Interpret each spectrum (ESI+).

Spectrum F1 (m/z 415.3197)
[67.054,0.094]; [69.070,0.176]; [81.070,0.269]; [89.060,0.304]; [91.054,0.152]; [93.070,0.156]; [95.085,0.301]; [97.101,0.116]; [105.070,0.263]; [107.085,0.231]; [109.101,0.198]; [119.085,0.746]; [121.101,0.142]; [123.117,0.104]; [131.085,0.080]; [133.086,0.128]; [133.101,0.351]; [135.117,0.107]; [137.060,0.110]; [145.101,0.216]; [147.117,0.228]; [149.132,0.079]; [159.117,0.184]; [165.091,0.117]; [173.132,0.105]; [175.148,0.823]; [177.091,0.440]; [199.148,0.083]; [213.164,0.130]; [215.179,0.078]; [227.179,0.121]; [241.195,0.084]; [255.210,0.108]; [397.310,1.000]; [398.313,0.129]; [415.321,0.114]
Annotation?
The ion is C27H43O3+. RT 5.7 min.
Peaks: 67.054 = C5H7+; 69.070 = C5H9+; 81.070 = C6H9+; 91.054 = C7H7+; 93.070 = C7H9+; 95.085 = C7H11+; 97.101 = C7H13+; 105.070 = C8H9+; 107.085 = C8H11+; 109.101 = C8H13+; 119.085 = C9H11+; 121.101 = C9H13+; 123.117 = C9H15+; 131.085 = C10H11+; 133.101 = C10H13+; 135.117 = C10H15+; 137.060 = C8H9O2+; 145.101 = C11H13+; 147.117 = C11H15+; 149.132 = C11H17+; 159.117 = C12H15+; 165.091 = C10H13O2+; 173.132 = C13H17+; 175.148 = C13H19+; 177.091 = C11H13O2+; 199.148 = C15H19+; 213.164 = C16H21+; 215.179 = C16H23+; 227.179 = C17H23+; 241.195 = C18H25+; 255.210 = C19H27+; 397.310 = C27H41O2+ loss of H2O; 415.321 = C27H43O3+ (precursor)

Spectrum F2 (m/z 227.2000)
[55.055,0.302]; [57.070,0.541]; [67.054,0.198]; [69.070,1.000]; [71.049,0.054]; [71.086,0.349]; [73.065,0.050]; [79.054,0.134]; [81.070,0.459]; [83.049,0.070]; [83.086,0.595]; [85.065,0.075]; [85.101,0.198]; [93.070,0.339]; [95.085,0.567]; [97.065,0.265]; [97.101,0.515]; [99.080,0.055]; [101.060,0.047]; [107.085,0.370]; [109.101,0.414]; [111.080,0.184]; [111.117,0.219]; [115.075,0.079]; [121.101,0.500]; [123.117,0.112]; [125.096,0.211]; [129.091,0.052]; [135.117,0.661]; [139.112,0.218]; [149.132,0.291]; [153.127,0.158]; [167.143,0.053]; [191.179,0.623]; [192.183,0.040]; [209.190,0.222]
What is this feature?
The ion is C14H27O2+. RT 5.6 min.
Peaks: 55.055 = C4H7+; 57.070 = C4H9+; 67.054 = C5H7+; 69.070 = C5H9+; 71.049 = C4H7O+; 71.086 = C5H11+; 73.065 = C4H9O+; 79.054 = C6H7+; 81.070 = C6H9+; 83.049 = C5H7O+; 83.086 = C6H11+; 85.065 = C5H9O+; 85.101 = C6H13+; 93.070 = C7H9+; 95.085 = C7H11+; 97.065 = C6H9O+; 97.101 = C7H13+; 99.080 = C6H11O+; 101.060 = C5H9O2+; 107.085 = C8H11+; 109.101 = C8H13+; 111.080 = C7H11O+; 111.117 = C8H15+; 115.075 = C6H11O2+; 121.101 = C9H13+; 123.117 = C9H15+; 125.096 = C8H13O+; 129.091 = C7H13O2+ loss of C7H14; 139.112 = C9H15O+ loss of C5H12O; 149.132 = C11H17+ loss of C3H10O2; 153.127 = C10H17O+ loss of C4H10O; 167.143 = C11H19O+ loss of C3H8O; 191.179 = C14H23+ loss of 2 H2O; 209.190 = C14H25O+ loss of H2O

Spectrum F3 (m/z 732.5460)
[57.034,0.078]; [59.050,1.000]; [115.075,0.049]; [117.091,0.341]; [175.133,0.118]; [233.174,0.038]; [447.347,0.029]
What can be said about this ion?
Best structure, with high confidence: PPG (12), CC(O)COC(C)COC(C)COC(C)COC(C)COC(C)COC(C)COC(C)COC(C)COC(C)COC(C)COC(C)CO (C36H74O13, [M+NH4]+). Likely class: Organooxygen compounds. RT 5.7 min.
Structure candidates for C36H74O13 [M+NH4]+, most likely first: PPG (12), CC(O)COC(C)COC(C)COC(C)COC(C)COC(C)COC(C)COC(C)COC(C)COC(C)COC(C)COC(C)CO, p=95%; none of these, p=5%
Peaks: 57.034 = C3H5O+; 59.050 = C3H7O+; 115.075 = C6H11O2+; 117.091 = C6H13O2+; 175.133 = C9H19O3+

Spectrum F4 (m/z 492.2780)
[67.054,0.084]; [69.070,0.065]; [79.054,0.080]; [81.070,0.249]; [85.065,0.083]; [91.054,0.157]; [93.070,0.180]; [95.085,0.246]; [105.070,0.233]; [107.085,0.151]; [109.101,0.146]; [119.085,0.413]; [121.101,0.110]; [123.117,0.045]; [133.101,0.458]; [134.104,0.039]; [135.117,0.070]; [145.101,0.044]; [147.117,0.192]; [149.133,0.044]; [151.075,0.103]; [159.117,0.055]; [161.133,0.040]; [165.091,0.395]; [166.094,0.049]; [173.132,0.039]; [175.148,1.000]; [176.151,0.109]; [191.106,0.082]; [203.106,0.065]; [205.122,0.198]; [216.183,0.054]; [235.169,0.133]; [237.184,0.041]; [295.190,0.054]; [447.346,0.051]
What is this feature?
Likely formula C23H38O10 ([M+NH4]+, ion C23H42NO10+). RT 5.6 min.
Peaks: 67.054 = C5H7+; 69.070 = C5H9+; 79.054 = C6H7+; 81.070 = C6H9+; 85.065 = C5H9O+; 91.054 = C7H7+; 93.070 = C7H9+; 95.085 = C7H11+; 105.070 = C8H9+; 107.085 = C8H11+; 109.101 = C8H13+; 119.085 = C9H11+; 121.101 = C9H13+; 123.117 = C9H15+; 133.101 = C10H13+; 135.117 = C10H15+; 145.101 = C11H13+; 147.117 = C11H15+; 149.133 = C11H17+; 151.075 = C9H11O2+; 159.117 = C12H15+; 165.091 = C10H13O2+; 175.148 = C13H19+; 191.106 = C12H15O2+; 203.106 = C13H15O2+; 205.122 = C13H17O2+; 235.169 = C15H23O2+; 237.184 = C15H25O2+; 295.190 = C17H27O4+

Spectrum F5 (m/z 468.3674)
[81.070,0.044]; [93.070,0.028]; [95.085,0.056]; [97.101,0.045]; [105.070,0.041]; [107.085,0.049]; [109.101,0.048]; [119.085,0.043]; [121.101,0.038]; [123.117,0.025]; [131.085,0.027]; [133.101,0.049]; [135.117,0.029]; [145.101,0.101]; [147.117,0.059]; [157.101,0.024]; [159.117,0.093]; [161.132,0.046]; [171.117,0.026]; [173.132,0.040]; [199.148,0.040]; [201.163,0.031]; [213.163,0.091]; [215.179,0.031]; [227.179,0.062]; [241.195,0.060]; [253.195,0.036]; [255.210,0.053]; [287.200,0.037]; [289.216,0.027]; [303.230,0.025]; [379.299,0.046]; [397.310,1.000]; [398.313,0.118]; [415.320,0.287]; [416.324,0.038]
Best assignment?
Level 2: trihydroxycholestanoic acid | C27H46O5 | [M+NH4]+ | CC(CCCC(C)C1CCC2C3C(O)CC4CC(O)CCC4(C)C3CC(O)C12C)C(=O)O. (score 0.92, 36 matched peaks). RT 5.7 min.
Peaks: 81.070 = C6H9+; 93.070 = C7H9+; 95.085 = C7H11+; 97.101 = C7H13+; 105.070 = C8H9+; 107.085 = C8H11+; 109.101 = C8H13+; 119.085 = C9H11+; 121.101 = C9H13+; 123.117 = C9H15+; 131.085 = C10H11+; 133.101 = C10H13+; 135.117 = C10H15+; 145.101 = C11H13+; 147.117 = C11H15+; 157.101 = C12H13+; 159.117 = C12H15+; 161.132 = C12H17+; 171.117 = C13H15+; 173.132 = C13H17+; 199.148 = C15H19+; 201.163 = C15H21+; 213.163 = C16H21+; 215.179 = C16H23+; 227.179 = C17H23+; 241.195 = C18H25+; 253.195 = C19H25+; 255.210 = C19H27+; 379.299 = C27H39O+ loss of H11NO4; 397.310 = C27H41O2+ loss of H9NO3; 415.320 = C27H43O3+ loss of 2 H2O + NH3

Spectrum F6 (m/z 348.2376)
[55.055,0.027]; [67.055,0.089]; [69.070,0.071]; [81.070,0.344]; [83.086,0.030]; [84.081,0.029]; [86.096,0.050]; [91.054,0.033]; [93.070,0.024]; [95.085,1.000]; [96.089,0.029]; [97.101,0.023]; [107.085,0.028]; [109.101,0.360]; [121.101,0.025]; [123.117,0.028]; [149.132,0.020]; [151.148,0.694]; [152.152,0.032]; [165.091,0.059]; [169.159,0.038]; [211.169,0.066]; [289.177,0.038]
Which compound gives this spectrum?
Likely formula C17H30O6 ([M+NH4]+, ion C17H34NO6+). RT 5.8 min.
Structure candidates for C17H30O6 [M+NH4]+, most likely first: (3,7-diacetyloxy-2,8-dimethylnonan-5-yl) acetate, CC(=O)OC(CC(OC(C)=O)C(C)C)CC(OC(C)=O)C(C)C, p=11%; 2,2-bis(acetyloxymethyl)nonyl acetate, CCCCCCCC(COC(C)=O)(COC(C)=O)COC(C)=O, p=4%; none of these, p=85%
Peaks: 67.055 = C5H7+; 69.070 = C5H9+; 81.070 = C6H9+; 95.085 = C7H11+; 109.101 = C8H13+; 151.148 = C11H19+; 165.091 = C10H13O2+; 211.169 = C13H23O2+

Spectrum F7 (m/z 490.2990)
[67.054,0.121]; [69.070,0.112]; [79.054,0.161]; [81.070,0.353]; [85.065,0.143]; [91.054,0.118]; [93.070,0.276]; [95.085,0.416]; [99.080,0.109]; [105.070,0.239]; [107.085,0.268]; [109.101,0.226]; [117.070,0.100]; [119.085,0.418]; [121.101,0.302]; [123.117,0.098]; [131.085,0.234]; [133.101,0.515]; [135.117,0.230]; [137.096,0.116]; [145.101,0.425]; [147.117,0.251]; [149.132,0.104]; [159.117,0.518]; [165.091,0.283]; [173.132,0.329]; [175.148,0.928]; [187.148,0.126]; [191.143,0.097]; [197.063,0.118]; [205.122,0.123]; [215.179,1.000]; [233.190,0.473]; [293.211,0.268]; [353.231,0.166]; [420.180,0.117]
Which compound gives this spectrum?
Likely formula C24H40O9 ([M+NH4]+, ion C24H44NO9+). RT 5.6 min.
Peaks: 67.054 = C5H7+; 69.070 = C5H9+; 79.054 = C6H7+; 81.070 = C6H9+; 85.065 = C5H9O+; 91.054 = C7H7+; 93.070 = C7H9+; 95.085 = C7H11+; 99.080 = C6H11O+; 105.070 = C8H9+; 107.085 = C8H11+; 109.101 = C8H13+; 117.070 = C9H9+; 119.085 = C9H11+; 121.101 = C9H13+; 123.117 = C9H15+; 131.085 = C10H11+; 133.101 = C10H13+; 135.117 = C10H15+; 137.096 = C9H13O+; 145.101 = C11H13+; 147.117 = C11H15+; 149.132 = C11H17+; 159.117 = C12H15+; 165.091 = C10H13O2+; 173.132 = C13H17+; 175.148 = C13H19+; 187.148 = C14H19+; 191.143 = C13H19O+; 205.122 = C13H17O2+; 215.179 = C16H23+; 233.190 = C16H25O+; 293.211 = C18H29O3+; 353.231 = C20H33O5+

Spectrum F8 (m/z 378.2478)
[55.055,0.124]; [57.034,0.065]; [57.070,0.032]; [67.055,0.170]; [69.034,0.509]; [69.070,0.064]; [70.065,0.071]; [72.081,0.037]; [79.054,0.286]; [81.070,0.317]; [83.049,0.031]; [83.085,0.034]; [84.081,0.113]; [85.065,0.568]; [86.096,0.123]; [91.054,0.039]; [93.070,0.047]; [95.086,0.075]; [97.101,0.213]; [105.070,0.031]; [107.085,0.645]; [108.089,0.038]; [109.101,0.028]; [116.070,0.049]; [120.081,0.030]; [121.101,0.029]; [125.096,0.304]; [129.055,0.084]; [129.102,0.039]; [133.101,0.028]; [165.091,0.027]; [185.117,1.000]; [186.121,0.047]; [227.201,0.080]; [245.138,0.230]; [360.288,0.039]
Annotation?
Likely formula C18H32O7 ([M+NH4]+, ion C18H36NO7+). RT 5.6 min.
Peaks: 55.055 = C4H7+; 57.034 = C3H5O+; 67.055 = C5H7+; 69.034 = C4H5O+; 69.070 = C5H9+; 79.054 = C6H7+; 81.070 = C6H9+; 85.065 = C5H9O+; 93.070 = C7H9+; 95.086 = C7H11+; 97.101 = C7H13+; 107.085 = C8H11+; 125.096 = C8H13O+; 129.055 = C6H9O3+; 185.117 = C10H17O3+; 227.201 = C14H27O2+; 245.138 = C12H21O5+

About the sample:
Organism or sample type: Homo sapiens
Instrument: Q Exactive
Study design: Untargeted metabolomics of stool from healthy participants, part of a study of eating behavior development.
Material: stool
Method: C18 RP-UHPLC, Q Exactive, positive mode
Clinical group: healthy
Extract: ethanol-water (9:1)
Dataset: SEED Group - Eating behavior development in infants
